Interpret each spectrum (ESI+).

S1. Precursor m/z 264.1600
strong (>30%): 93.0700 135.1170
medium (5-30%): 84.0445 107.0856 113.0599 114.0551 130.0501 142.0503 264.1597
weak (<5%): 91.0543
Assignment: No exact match. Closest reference: a known compound, CC1=C(CN2CCCC2C(=O)O)C(C)(C)CC=C1 ([M+H]+ 250.1802), shifted by +13.9793 (+O -H2). Ion C15H22NO3+, neutral C15H21NO3. The scaffold is a hypothesis. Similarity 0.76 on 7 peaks. RT 352 s.
Assigned peaks: 264.1597: precursor | 142.0503: C6H8NO3+ | 135.1170: C10H15+ | 114.0551: C5H8NO2+ | 107.0856: C8H11+ | 93.0700: C7H9+ | 84.0445: C4H6NO+

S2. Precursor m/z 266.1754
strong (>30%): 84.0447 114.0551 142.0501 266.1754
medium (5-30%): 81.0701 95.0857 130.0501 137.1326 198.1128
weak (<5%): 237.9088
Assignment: Composition C15H24NO3+; not identified further. RT 844 s.
Assigned peaks: 266.1754: precursor | 198.1128: C10H16NO3+ | 142.0501: C6H8NO3+ | 137.1326: C10H17+ | 114.0551: C5H8NO2+ | 95.0857: C7H11+ | 84.0447: C4H6NO+ | 81.0701: C6H9+

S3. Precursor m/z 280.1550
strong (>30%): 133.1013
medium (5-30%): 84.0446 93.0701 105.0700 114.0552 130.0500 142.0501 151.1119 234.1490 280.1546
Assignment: Composition C15H22NO4+; not identified further. RT 351 s.
Assigned peaks: 280.1546: precursor | 234.1490: C14H20NO2+ | 151.1119: C10H15O+ | 142.0501: C6H8NO3+ | 133.1013: C10H13+ | 114.0552: C5H8NO2+ | 105.0700: C8H9+ | 93.0701: C7H9+ | 84.0446: C4H6NO+

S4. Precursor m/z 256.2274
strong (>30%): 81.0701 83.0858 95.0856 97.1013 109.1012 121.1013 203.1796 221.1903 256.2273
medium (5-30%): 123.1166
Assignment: Composition C15H30NO2+; not identified further. RT 566 s.
Assigned peaks: 256.2273: precursor | 221.1903: C15H25O+ | 203.1796: C15H23+ | 123.1166: C9H15+ | 121.1013: C9H13+ | 109.1012: C8H13+ | 97.1013: C7H13+ | 95.0856: C7H11+ | 83.0858: C6H11+ | 81.0701: C6H9+

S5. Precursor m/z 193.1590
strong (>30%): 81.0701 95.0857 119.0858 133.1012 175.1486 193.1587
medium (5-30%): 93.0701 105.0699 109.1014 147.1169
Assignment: Composition C13H21O+; not identified further. RT 483 s.
Assigned peaks: 193.1587: precursor | 175.1486: C13H19+ | 147.1169: C11H15+ | 133.1012: C10H13+ | 119.0858: C9H11+ | 109.1014: C8H13+ | 105.0699: C8H9+ | 95.0857: C7H11+ | 93.0701: C7H9+ | 81.0701: C6H9+

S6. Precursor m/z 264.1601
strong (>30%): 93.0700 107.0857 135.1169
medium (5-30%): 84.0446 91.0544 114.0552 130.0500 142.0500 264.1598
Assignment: Composition C15H22NO3+; not identified further. RT 416 s.
Assigned peaks: 264.1598: precursor | 142.0500: C6H8NO3+ | 135.1169: C10H15+ | 114.0552: C5H8NO2+ | 107.0857: C8H11+ | 93.0700: C7H9+ | 91.0544: C7H7+ | 84.0446: C4H6NO+

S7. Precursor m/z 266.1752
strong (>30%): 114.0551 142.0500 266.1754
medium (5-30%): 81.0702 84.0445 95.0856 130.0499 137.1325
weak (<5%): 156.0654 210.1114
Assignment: Composition C15H24NO3+; not identified further. RT 827 s.
Assigned peaks: 266.1754: precursor | 156.0654: C7H10NO3+ | 142.0500: C6H8NO3+ | 137.1325: C10H17+ | 114.0551: C5H8NO2+ | 95.0856: C7H11+ | 84.0445: C4H6NO+ | 81.0702: C6H9+

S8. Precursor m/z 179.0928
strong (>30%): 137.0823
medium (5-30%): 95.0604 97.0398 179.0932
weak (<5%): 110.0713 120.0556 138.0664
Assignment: Composition C8H11N4O+; not identified further. RT 683 s.
Assigned peaks: 179.0932: precursor | 137.0823: C6H9N4+ | 120.0556: C6H6N3+ | 97.0398: C4H5N2O+ | 95.0604: C5H7N2+

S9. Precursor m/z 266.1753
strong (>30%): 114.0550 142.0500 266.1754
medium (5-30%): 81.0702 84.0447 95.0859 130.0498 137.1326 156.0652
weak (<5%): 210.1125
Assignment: Composition C15H24NO3+; not identified further. RT 871 s.
Assigned peaks: 266.1754: precursor | 210.1125: C11H16NO3+ | 156.0652: C7H10NO3+ | 142.0500: C6H8NO3+ | 137.1326: C10H17+ | 114.0550: C5H8NO2+ | 95.0859: C7H11+ | 84.0447: C4H6NO+ | 81.0702: C6H9+

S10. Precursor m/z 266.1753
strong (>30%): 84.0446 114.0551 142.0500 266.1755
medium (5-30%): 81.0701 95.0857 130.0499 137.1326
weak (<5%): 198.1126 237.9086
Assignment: Composition C15H24NO3+; not identified further. RT 833 s.
Assigned peaks: 266.1755: precursor | 198.1126: C10H16NO3+ | 142.0500: C6H8NO3+ | 137.1326: C10H17+ | 114.0551: C5H8NO2+ | 95.0857: C7H11+ | 84.0446: C4H6NO+ | 81.0701: C6H9+

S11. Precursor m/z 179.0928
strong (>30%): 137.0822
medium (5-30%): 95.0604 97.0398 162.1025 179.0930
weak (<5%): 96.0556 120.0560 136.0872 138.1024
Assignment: Composition C8H11N4O+; not identified further. RT 728 s.
Assigned peaks: 179.0930: precursor | 137.0822: C6H9N4+ | 120.0560: C6H6N3+ | 97.0398: C4H5N2O+ | 95.0604: C5H7N2+

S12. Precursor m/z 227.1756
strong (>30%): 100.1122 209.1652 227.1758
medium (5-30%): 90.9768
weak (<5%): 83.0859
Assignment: Composition C12H23N2O2+; not identified further. RT 356 s.
Assigned peaks: 227.1758: precursor | 209.1652: C12H21N2O+ | 100.1122: C6H14N+

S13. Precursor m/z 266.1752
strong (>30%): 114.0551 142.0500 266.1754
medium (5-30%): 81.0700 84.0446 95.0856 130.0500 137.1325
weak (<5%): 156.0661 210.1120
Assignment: Composition C15H24NO3+; not identified further. RT 877 s.
Assigned peaks: 266.1754: precursor | 210.1120: C11H16NO3+ | 142.0500: C6H8NO3+ | 137.1325: C10H17+ | 114.0551: C5H8NO2+ | 95.0856: C7H11+ | 84.0446: C4H6NO+ | 81.0700: C6H9+

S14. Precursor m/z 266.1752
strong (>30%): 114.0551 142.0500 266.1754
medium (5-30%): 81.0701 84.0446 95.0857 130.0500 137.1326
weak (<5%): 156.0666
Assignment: Composition C15H24NO3+; not identified further. RT 884 s.
Assigned peaks: 266.1754: precursor | 142.0500: C6H8NO3+ | 137.1326: C10H17+ | 114.0551: C5H8NO2+ | 95.0857: C7H11+ | 84.0446: C4H6NO+ | 81.0701: C6H9+

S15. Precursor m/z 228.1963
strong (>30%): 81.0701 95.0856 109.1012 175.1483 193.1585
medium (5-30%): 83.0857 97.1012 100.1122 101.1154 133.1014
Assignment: Composition C13H26NO2+; not identified further. Class: Fatty Acyls. RT 556 s.
Assigned peaks: 193.1585: C13H21O+ | 175.1483: C13H19+ | 133.1014: C10H13+ | 109.1012: C8H13+ | 100.1122: C6H14N+ | 97.1012: C7H13+ | 95.0856: C7H11+ | 83.0857: C6H11+ | 81.0701: C6H9+

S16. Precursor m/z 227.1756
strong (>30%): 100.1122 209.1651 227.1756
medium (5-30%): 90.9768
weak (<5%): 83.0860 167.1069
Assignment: Composition C12H23N2O2+; not identified further. RT 856 s.
Assigned peaks: 227.1756: precursor | 209.1651: C12H21N2O+ | 100.1122: C6H14N+ | 83.0860: C6H11+

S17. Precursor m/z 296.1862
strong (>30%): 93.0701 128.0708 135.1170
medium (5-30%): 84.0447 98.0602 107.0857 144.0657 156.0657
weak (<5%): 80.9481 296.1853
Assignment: Composition C16H26NO4+; not identified further. RT 395 s.
Assigned peaks: 296.1853: precursor | 156.0657: C7H10NO3+ | 144.0657: C6H10NO3+ | 135.1170: C10H15+ | 128.0708: C6H10NO2+ | 107.0857: C8H11+ | 98.0602: C5H8NO+ | 93.0701: C7H9+ | 84.0447: C4H6NO+

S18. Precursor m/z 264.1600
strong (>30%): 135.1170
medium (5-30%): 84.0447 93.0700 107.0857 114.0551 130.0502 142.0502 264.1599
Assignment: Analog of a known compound (CC1=C(CN2CCCC2C(=O)O)C(C)(C)CC=C1); mass difference +13.9793, +O -H2. Ion C15H22NO3+, neutral C15H21NO3. Suggests CH2 oxidized to a carbonyl. The link is tentative. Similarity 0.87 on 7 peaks. RT 409 s.
Assigned peaks: 264.1599: precursor | 142.0502: C6H8NO3+ | 135.1170: C10H15+ | 114.0551: C5H8NO2+ | 107.0857: C8H11+ | 93.0700: C7H9+ | 84.0447: C4H6NO+

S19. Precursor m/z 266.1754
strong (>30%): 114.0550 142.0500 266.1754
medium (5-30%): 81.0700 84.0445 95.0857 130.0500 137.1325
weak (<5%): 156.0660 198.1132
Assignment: Composition C15H24NO3+; not identified further. RT 855 s.
Assigned peaks: 266.1754: precursor | 156.0660: C7H10NO3+ | 142.0500: C6H8NO3+ | 137.1325: C10H17+ | 114.0550: C5H8NO2+ | 95.0857: C7H11+ | 84.0445: C4H6NO+ | 81.0700: C6H9+

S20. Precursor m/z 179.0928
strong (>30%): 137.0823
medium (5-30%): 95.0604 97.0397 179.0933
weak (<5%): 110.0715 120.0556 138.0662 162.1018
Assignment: Composition C8H11N4O+; not identified further. RT 760 s.
Assigned peaks: 179.0933: precursor | 137.0823: C6H9N4+ | 110.0715: C5H8N3+ | 97.0397: C4H5N2O+ | 95.0604: C5H7N2+

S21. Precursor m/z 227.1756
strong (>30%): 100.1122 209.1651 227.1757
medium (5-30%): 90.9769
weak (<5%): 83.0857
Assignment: Composition C12H23N2O2+; not identified further. RT 849 s.
Assigned peaks: 227.1757: precursor | 209.1651: C12H21N2O+ | 100.1122: C6H14N+ | 83.0857: C6H11+

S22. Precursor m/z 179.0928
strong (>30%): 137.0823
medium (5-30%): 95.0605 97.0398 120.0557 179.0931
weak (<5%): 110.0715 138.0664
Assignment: Composition C8H11N4O+; not identified further. RT 713 s.
Assigned peaks: 179.0931: precursor | 137.0823: C6H9N4+ | 120.0557: C6H6N3+ | 97.0398: C4H5N2O+ | 95.0605: C5H7N2+

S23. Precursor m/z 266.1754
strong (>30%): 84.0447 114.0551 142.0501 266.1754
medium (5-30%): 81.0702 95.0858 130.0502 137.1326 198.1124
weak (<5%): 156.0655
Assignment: Composition C15H24NO3+; not identified further. RT 487 s.
Assigned peaks: 266.1754: precursor | 198.1124: C10H16NO3+ | 156.0655: C7H10NO3+ | 142.0501: C6H8NO3+ | 137.1326: C10H17+ | 114.0551: C5H8NO2+ | 95.0858: C7H11+ | 84.0447: C4H6NO+ | 81.0702: C6H9+

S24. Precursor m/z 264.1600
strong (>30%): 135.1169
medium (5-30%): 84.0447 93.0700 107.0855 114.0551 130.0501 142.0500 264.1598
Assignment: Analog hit: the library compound | CC1=C(CN2CCCC2C(=O)O)C(C)(C)CC=C1 | [M+H]+ | delta +13.9793 | +O -H2. Ion C15H22NO3+, neutral C15H21NO3. Probably CH2 oxidized to a carbonyl; the site is not known. Treat the relationship as a lead only. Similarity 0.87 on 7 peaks. RT 427 s.
Assigned peaks: 264.1598: precursor | 142.0500: C6H8NO3+ | 135.1169: C10H15+ | 114.0551: C5H8NO2+ | 107.0855: C8H11+ | 93.0700: C7H9+ | 84.0447: C4H6NO+

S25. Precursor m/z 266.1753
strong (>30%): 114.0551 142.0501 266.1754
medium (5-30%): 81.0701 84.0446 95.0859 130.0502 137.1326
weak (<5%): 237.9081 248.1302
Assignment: Composition C15H24NO3+; not identified further. RT 838 s.
Assigned peaks: 266.1754: precursor | 142.0501: C6H8NO3+ | 137.1326: C10H17+ | 114.0551: C5H8NO2+ | 95.0859: C7H11+ | 84.0446: C4H6NO+ | 81.0701: C6H9+

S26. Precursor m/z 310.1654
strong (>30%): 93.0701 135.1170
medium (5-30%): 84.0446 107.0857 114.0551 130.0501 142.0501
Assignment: Tentative composition C16H24NO5+. RT 410 s.
Assigned peaks: 142.0501: C6H8NO3+ | 135.1170: C10H15+ | 114.0551: C5H8NO2+ | 107.0857: C8H11+ | 93.0701: C7H9+ | 84.0446: C4H6NO+

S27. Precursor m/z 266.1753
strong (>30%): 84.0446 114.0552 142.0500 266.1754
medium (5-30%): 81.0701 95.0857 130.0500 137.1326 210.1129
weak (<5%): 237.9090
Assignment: Composition C15H24NO3+; not identified further. RT 822 s.
Assigned peaks: 266.1754: precursor | 210.1129: C11H16NO3+ | 142.0500: C6H8NO3+ | 137.1326: C10H17+ | 114.0552: C5H8NO2+ | 95.0857: C7H11+ | 84.0446: C4H6NO+ | 81.0701: C6H9+

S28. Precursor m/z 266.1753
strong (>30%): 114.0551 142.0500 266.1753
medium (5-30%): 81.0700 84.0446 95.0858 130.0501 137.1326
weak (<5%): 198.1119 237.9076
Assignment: Composition C15H24NO3+; not identified further. RT 817 s.
Assigned peaks: 266.1753: precursor | 198.1119: C10H16NO3+ | 142.0500: C6H8NO3+ | 137.1326: C10H17+ | 114.0551: C5H8NO2+ | 95.0858: C7H11+ | 84.0446: C4H6NO+ | 81.0700: C6H9+

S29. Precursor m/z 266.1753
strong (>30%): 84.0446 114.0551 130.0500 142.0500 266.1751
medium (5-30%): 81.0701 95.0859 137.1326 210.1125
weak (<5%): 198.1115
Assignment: Composition C15H24NO3+; not identified further. RT 890 s.
Assigned peaks: 266.1751: precursor | 210.1125: C11H16NO3+ | 142.0500: C6H8NO3+ | 137.1326: C10H17+ | 114.0551: C5H8NO2+ | 95.0859: C7H11+ | 84.0446: C4H6NO+ | 81.0701: C6H9+

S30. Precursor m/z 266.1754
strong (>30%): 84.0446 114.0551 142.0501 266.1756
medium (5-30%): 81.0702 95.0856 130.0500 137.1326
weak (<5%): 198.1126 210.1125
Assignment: Composition C15H24NO3+; not identified further. RT 860 s.
Assigned peaks: 266.1756: precursor | 198.1126: C10H16NO3+ | 142.0501: C6H8NO3+ | 137.1326: C10H17+ | 114.0551: C5H8NO2+ | 95.0856: C7H11+ | 84.0446: C4H6NO+ | 81.0702: C6H9+

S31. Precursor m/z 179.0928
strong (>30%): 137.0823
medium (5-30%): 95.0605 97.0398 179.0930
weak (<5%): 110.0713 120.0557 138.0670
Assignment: Composition C8H11N4O+; not identified further. RT 702 s.
Assigned peaks: 179.0930: precursor | 137.0823: C6H9N4+ | 120.0557: C6H6N3+ | 110.0713: C5H8N3+ | 97.0398: C4H5N2O+ | 95.0605: C5H7N2+

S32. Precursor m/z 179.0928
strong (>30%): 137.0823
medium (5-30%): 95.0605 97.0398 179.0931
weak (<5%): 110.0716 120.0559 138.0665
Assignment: Composition C8H11N4O+; not identified further. RT 768 s.
Assigned peaks: 179.0931: precursor | 137.0823: C6H9N4+ | 120.0559: C6H6N3+ | 97.0398: C4H5N2O+ | 95.0605: C5H7N2+

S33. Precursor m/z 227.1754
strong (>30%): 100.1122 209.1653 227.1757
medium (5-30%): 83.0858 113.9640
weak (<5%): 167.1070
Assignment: Composition C12H23N2O2+; not identified further. RT 900 s.
Assigned peaks: 227.1757: precursor | 209.1653: C12H21N2O+ | 100.1122: C6H14N+ | 83.0858: C6H11+

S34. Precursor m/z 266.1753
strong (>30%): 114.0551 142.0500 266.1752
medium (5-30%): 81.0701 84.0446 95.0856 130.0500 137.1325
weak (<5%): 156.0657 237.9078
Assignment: Composition C15H24NO3+; not identified further. RT 899 s.
Assigned peaks: 266.1752: precursor | 156.0657: C7H10NO3+ | 142.0500: C6H8NO3+ | 137.1325: C10H17+ | 114.0551: C5H8NO2+ | 95.0856: C7H11+ | 84.0446: C4H6NO+ | 81.0701: C6H9+

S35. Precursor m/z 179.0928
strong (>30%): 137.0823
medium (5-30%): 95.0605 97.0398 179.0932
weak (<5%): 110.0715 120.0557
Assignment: Composition C8H11N4O+; not identified further. RT 719 s.
Assigned peaks: 179.0932: precursor | 137.0823: C6H9N4+ | 120.0557: C6H6N3+ | 110.0715: C5H8N3+ | 97.0398: C4H5N2O+ | 95.0605: C5H7N2+

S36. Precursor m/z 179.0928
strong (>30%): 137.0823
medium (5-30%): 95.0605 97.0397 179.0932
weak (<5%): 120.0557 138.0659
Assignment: Composition C8H11N4O+; not identified further. RT 743 s.
Assigned peaks: 179.0932: precursor | 137.0823: C6H9N4+ | 120.0557: C6H6N3+ | 97.0397: C4H5N2O+ | 95.0605: C5H7N2+

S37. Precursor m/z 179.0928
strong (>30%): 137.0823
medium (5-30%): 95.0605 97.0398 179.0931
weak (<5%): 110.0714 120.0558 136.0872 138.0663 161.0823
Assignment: Composition C8H11N4O+; not identified further. RT 750 s.
Assigned peaks: 179.0931: precursor | 137.0823: C6H9N4+ | 120.0558: C6H6N3+ | 97.0398: C4H5N2O+ | 95.0605: C5H7N2+

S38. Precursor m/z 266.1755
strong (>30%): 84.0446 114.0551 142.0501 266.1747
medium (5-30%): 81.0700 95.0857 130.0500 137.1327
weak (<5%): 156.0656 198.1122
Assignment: Composition C15H24NO3+; not identified further. RT 366 s.
Assigned peaks: 266.1747: precursor | 198.1122: C10H16NO3+ | 156.0656: C7H10NO3+ | 142.0501: C6H8NO3+ | 137.1327: C10H17+ | 114.0551: C5H8NO2+ | 95.0857: C7H11+ | 84.0446: C4H6NO+ | 81.0700: C6H9+

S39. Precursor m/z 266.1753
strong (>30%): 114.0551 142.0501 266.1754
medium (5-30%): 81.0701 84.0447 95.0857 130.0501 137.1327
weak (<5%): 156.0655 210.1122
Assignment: Composition C15H24NO3+; not identified further. RT 866 s.
Assigned peaks: 266.1754: precursor | 142.0501: C6H8NO3+ | 137.1327: C10H17+ | 114.0551: C5H8NO2+ | 95.0857: C7H11+ | 84.0447: C4H6NO+ | 81.0701: C6H9+

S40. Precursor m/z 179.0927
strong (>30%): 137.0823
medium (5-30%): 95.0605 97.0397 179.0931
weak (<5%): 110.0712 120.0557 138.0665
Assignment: Composition C8H11N4O+; not identified further. RT 708 s.
Assigned peaks: 179.0931: precursor | 138.0665: C6H8N3O+ | 137.0823: C6H9N4+ | 110.0712: C5H8N3+ | 97.0397: C4H5N2O+ | 95.0605: C5H7N2+

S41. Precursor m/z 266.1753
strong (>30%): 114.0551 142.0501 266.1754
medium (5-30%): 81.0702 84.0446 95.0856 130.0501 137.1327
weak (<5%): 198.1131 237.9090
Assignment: Composition C15H24NO3+; not identified further. RT 849 s.
Assigned peaks: 266.1754: precursor | 142.0501: C6H8NO3+ | 137.1327: C10H17+ | 114.0551: C5H8NO2+ | 95.0856: C7H11+ | 84.0446: C4H6NO+ | 81.0702: C6H9+

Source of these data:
Mass spectrometer: Q Exactive
Material: 7'-OH-L-NGG
Method: Q Exactive
Run type: standard
Dataset: 220420 CCEP2107JA EnvMetabOrbi
